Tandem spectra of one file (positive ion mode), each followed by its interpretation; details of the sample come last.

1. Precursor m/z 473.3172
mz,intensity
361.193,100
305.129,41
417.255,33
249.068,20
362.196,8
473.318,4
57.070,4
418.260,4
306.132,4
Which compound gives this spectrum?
Likely formula C29H45O3P ([M+H]+, ion C29H46O3P+). Class: Benzene and substituted derivatives. (p = 0.94). Retention time: 8.8 min.
Fragment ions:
57.070 = C4H9+
249.068 = C13H14O3P+
305.129 = C17H22O3P+
361.193 = C21H30O3P+
417.255 = C25H38O3P+ (C4H8 lost)
473.318 = precursor
Candidates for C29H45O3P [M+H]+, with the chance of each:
CC(C)(C)c1ccc(OP(C)(=O)Oc2ccc(C(C)(C)C)cc2C(C)(C)C)c(C(C)(C)C)c1: 0.25
bis(2,4-ditert-butylphenyl) methyl phosphite, COP(Oc1ccc(C(C)(C)C)cc1C(C)(C)C)Oc1ccc(C(C)(C)C)cc1C(C)(C)C: 0.14
Cc1cc(C(C)(C)C)c(OP(O)Oc2ccc(C(C)(C)C)cc2C(C)(C)C)c(C(C)(C)C)c1: 0.11
something else: 0.50

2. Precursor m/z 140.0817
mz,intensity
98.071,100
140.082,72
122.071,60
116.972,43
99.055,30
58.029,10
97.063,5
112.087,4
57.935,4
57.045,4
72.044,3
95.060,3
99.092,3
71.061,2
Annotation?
Composition C6H10N3O+; not identified further. Class: Organonitrogen compounds. (p = 1.00). Retention time: 10.0 min.
Fragment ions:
58.029 = C2H4NO+ (C4H6N2 lost)
98.071 = C4H8N3+ (C2H2O lost)
99.055 = C4H7N2O+ (C2H3N lost)
112.087 = C5H10N3+ (CO lost)
122.071 = C6H8N3+ (H2O lost)
140.082 = precursor

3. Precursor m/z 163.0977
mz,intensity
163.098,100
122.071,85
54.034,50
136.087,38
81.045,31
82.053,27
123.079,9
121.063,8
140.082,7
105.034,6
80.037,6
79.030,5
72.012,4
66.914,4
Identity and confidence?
Composition C8H11N4+; not identified further. (p = 1.00). Retention time: 10.0 min.
Fragment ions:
54.034 = C3H4N+
79.030 = C4H3N2+ (C4H8N2 lost)
81.045 = C4H5N2+ (C4H6N2 lost)
122.071 = C6H8N3+ (C2H3N lost)
123.079 = C6H9N3+•
136.087 = C7H10N3+ (HCN lost)
163.098 = precursor

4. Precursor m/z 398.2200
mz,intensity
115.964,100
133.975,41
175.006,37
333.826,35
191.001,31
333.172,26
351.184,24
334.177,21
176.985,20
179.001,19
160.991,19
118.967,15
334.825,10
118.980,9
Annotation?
Unknown. Retention time: 8.1 min.

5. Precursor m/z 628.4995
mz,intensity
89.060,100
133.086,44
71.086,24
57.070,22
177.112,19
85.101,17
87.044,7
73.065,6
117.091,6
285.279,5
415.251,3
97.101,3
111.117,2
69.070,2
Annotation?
Level 3: related to the [M+NH4]+ ion of Polidocanol, CCCCCCCCCCCCOCCOCCOCCOCCOCCOCCOCCOCCOCCO, with +C2H4 (+28.0313 Da). Formula C32H66O10, [M+NH4]+. Probably C2H4 more (chain two carbons longer, or two methyls); the site is not known. Retention time: 7.6 min.
Fragment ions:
57.070 = C4H9+
69.070 = C5H9+
71.086 = C5H11+
73.065 = C4H9O+
85.101 = C6H13+
87.044 = C4H7O2+
89.060 = C4H9O2+
97.101 = C7H13+
111.117 = C8H15+
117.091 = C6H13O2+
133.086 = C6H13O3+
177.112 = C8H17O4+
285.279 = C18H37O2+

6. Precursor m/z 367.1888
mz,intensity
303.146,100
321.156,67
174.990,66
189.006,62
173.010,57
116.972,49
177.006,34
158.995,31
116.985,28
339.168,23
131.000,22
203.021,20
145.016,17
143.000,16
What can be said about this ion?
No confident match or formula. Retention time: 7.4 min.

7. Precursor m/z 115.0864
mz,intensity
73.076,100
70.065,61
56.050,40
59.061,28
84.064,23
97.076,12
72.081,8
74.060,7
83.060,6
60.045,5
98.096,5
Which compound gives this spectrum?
Likely formula C5H10N2O ([M+H]+, ion C5H11N2O+). (p = 0.74). Retention time: 10.0 min.
Fragment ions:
56.050 = C3H6N+ (C2H5NO lost)
59.061 = C2H7N2+ (C3H4O lost)
60.045 = C2H6NO+ (C3H5N lost)
70.065 = C4H8N+ (CH3NO lost)
72.081 = C4H10N+ (HNCO lost)
73.076 = C3H9N2+ (C2H2O lost)
74.060 = C3H8NO+ (C2H3N lost)
83.060 = C4H7N2+ (CH4O lost)
97.076 = C5H9N2+ (H2O lost)
Candidates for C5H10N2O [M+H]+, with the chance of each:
N-ethanimidoyl-N-methylacetamide, CC(=N)N(C)C(C)=O: 0.10
something else: 0.90

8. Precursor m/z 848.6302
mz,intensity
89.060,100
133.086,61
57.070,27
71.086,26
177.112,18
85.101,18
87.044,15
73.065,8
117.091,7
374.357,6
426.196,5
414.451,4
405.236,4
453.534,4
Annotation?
Likely formula C42H86O15 ([M+NH4]+, ion C42H90NO15+). Class: Organooxygen compounds. (p = 0.94). Retention time: 7.5 min.
Fragment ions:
57.070 = C4H9+
71.086 = C5H11+
73.065 = C4H9O+
85.101 = C6H13+
87.044 = C4H7O2+
89.060 = C4H9O2+
117.091 = C6H13O2+
133.086 = C6H13O3+
177.112 = C8H17O4+
426.196 = C17H32NO11+
Candidates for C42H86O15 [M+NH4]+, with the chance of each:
CCCCCCCCCCCCCCOCCOCCOCCOCCOCCOCCOCCOCCOCCOCCOCCOCCOCCOCCO: 0.30
something else: 0.70

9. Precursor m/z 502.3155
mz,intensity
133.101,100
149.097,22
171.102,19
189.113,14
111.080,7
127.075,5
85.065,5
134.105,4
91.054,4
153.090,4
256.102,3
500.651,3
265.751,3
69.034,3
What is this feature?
Level 3: C29H40O6 | [M+NH4]+ | CCCc1ccc(C2OC(C(O)CO)C3OC(c4ccc(CCC)cc4)OC(CCC)C3O2)cc1 or isomer. Retention time: 7.3 min.
Fragment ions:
85.065 = C5H9O+
91.054 = C7H7+
133.101 = C10H13+
149.097 = C10H13O+
153.090 = C9H13O2+
171.102 = C9H15O3+
189.113 = C9H17O4+

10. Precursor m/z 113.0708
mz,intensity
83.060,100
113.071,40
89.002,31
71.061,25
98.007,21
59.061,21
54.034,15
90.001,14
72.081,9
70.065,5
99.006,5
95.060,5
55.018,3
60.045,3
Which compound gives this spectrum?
Composition C5H9N2O+; not identified further. (p = 1.00). Retention time: 9.6 min.
Fragment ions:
54.034 = C3H4N+ (C2H5NO lost)
59.061 = C2H7N2+ (C3H2O lost)
70.065 = C4H8N+ (HNCO lost)
71.061 = C3H7N2+ (C2H2O lost)
83.060 = C4H7N2+ (CH2O lost)
95.060 = C5H7N2+ (H2O lost)
113.071 = precursor
Candidates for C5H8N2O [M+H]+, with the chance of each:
2H-pyrimidin-1-ylmethanol, OCN1C=CC=NC1: 0.22
N#CCCN1COC1 (in silico): 0.03
something else: 0.75

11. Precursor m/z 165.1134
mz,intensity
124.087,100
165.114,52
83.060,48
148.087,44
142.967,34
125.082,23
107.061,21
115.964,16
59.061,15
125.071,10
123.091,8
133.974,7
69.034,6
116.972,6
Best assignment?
Composition C8H13N4+; not identified further. (p = 1.00). Retention time: 8.5 min.
Fragment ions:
59.061 = C2H7N2+
83.060 = C4H7N2+ (C4H6N2 lost)
107.061 = C6H7N2+ (C2H6N2 lost)
123.091 = C7H11N2+ (CH2N2 lost)
124.087 = C6H10N3+ (C2H3N lost)
125.082 = C5H9N4+ (C3H4 lost)
148.087 = C8H10N3+ (NH3 lost)
165.114 = precursor

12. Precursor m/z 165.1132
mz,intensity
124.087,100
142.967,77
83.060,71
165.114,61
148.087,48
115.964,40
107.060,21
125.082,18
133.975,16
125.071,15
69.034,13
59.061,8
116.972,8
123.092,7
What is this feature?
Composition C8H13N4+; not identified further. (p = 1.00). Retention time: 7.4 min.
Fragment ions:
59.061 = C2H7N2+
83.060 = C4H7N2+ (C4H6N2 lost)
107.060 = C6H7N2+ (C2H6N2 lost)
123.092 = C7H11N2+ (CH2N2 lost)
124.087 = C6H10N3+ (C2H3N lost)
125.082 = C5H9N4+ (C3H4 lost)
148.087 = C8H10N3+ (NH3 lost)
165.114 = precursor

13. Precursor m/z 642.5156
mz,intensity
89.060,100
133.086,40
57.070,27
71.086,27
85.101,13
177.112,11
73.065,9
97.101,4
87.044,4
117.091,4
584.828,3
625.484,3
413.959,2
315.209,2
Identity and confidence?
Likely formula C33H68O10 ([M+NH4]+, ion C33H72NO10+). Class: Organooxygen compounds. (p = 0.96). Retention time: 8.0 min.
Fragment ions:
57.070 = C4H9+
71.086 = C5H11+
73.065 = C4H9O+
85.101 = C6H13+
89.060 = C4H9O2+
97.101 = C7H13+
133.086 = C6H13O3+
177.112 = C8H17O4+
Candidates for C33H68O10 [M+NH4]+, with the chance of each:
CCCCCCCCCCCCCCCOCCOCCOCCOCCOCCOCCOCCOCCOCCO: 0.30
something else: 0.70

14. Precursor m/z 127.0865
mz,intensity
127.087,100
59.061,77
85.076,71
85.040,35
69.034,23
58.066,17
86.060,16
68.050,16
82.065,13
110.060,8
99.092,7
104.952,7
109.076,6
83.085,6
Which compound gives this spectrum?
Composition C6H11N2O+; not identified further. (p = 1.00). Retention time: 8.7 min.
Fragment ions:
58.066 = C3H8N+ (C3H3NO lost)
59.061 = C2H7N2+ (C4H4O lost)
68.050 = C4H6N+ (C2H5NO lost)
69.034 = C4H5O+ (C2H6N2 lost)
82.065 = C5H8N+ (CH3NO lost)
85.040 = C3H5N2O+ (C3H6 lost)
85.076 = C4H9N2+ (C2H2O lost)
86.060 = C4H8NO+ (C2H3N lost)
99.092 = C5H11N2+ (CO lost)
109.076 = C6H9N2+ (H2O lost)
110.060 = C6H8NO+ (NH3 lost)
127.087 = precursor

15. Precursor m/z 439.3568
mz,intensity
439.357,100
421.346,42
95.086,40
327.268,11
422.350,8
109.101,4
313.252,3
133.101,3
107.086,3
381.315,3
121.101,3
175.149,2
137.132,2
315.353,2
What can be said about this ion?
Composition C30H47O2+; not identified further. (p = 1.00). Retention time: 8.7 min.
Fragment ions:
95.086 = C7H11+
107.086 = C8H11+
109.101 = C8H13+
121.101 = C9H13+
133.101 = C10H13+
137.132 = C10H17+
175.149 = C13H19+
313.252 = C22H33O+
327.268 = C23H35O+
381.315 = C27H41O+ (C3H6O lost)
421.346 = C30H45O+ (H2O lost)
439.357 = precursor

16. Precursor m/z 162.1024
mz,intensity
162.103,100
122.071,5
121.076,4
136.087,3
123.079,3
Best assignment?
Composition C9H12N3+; not identified further. (p = 1.00). Retention time: 9.5 min.
Fragment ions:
121.076 = C7H9N2+ (C2H3N lost)
122.071 = C6H8N3+ (C3H4 lost)
123.079 = C6H9N3+•
136.087 = C7H10N3+ (C2H2 lost)
162.103 = precursor

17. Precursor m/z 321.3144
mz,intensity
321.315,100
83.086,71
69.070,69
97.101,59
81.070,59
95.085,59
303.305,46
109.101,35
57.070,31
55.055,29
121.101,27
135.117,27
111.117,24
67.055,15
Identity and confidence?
Composition C22H41O+; not identified further. Class: Fatty Acyls. (p = 1.00). Retention time: 8.1 min.
Fragment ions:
55.055 = C4H7+
57.070 = C4H9+
67.055 = C5H7+
69.070 = C5H9+
81.070 = C6H9+
83.086 = C6H11+
95.085 = C7H11+
97.101 = C7H13+
109.101 = C8H13+
111.117 = C8H15+
121.101 = C9H13+
135.117 = C10H15+
303.305 = C22H39+ (H2O lost)
321.315 = precursor

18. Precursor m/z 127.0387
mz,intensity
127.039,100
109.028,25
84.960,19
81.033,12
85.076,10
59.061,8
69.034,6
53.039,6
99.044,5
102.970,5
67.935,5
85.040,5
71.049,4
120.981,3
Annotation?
Composition C6H7O3+; not identified further. (p = 0.93). Retention time: 8.0 min.
Fragment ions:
53.039 = C4H5+ (C2H2O3 lost)
69.034 = C4H5O+ (C2H2O2 lost)
71.049 = C4H7O+ (C2O2 lost)
81.033 = C5H5O+ (CH2O2 lost)
99.044 = C5H7O2+ (CO lost)
109.028 = C6H5O2+ (H2O lost)
127.039 = precursor

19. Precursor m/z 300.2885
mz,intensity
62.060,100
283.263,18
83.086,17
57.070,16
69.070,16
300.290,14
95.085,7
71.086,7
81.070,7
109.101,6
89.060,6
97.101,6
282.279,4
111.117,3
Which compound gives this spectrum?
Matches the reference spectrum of Palmitoylethanolamide. Formula C18H37NO2, ion [M+H]+, structure CCCCCCCCCCCCCCCC(=O)NCCO. Branching and double-bond position are not determined by this spectrum. Retention time: 7.2 min.
Fragment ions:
57.070 = C4H9+
62.060 = C2H8NO+
69.070 = C5H9+
71.086 = C5H11+
81.070 = C6H9+
83.086 = C6H11+
95.085 = C7H11+
97.101 = C7H13+
109.101 = C8H13+
111.117 = C8H15+
282.279 = C18H36NO+ (H2O lost)
283.263 = C18H35O2+ (NH3 lost)
300.290 = precursor

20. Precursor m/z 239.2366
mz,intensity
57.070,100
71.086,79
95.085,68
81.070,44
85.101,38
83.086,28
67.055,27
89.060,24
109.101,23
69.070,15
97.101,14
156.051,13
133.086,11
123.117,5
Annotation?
Composition C16H31O+; not identified further. Class: Fatty Acyls. (p = 1.00). Retention time: 7.6 min.
Fragment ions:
57.070 = C4H9+
67.055 = C5H7+
69.070 = C5H9+
71.086 = C5H11+
81.070 = C6H9+
83.086 = C6H11+
85.101 = C6H13+
95.085 = C7H11+
97.101 = C7H13+
109.101 = C8H13+
123.117 = C9H15+

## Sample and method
Source: Homo sapiens
Instrument: Q Exactive
Run details: material: saliva; time: 16:00 h; extract: 80% methanol
Study: SEED - Saliva Dataset
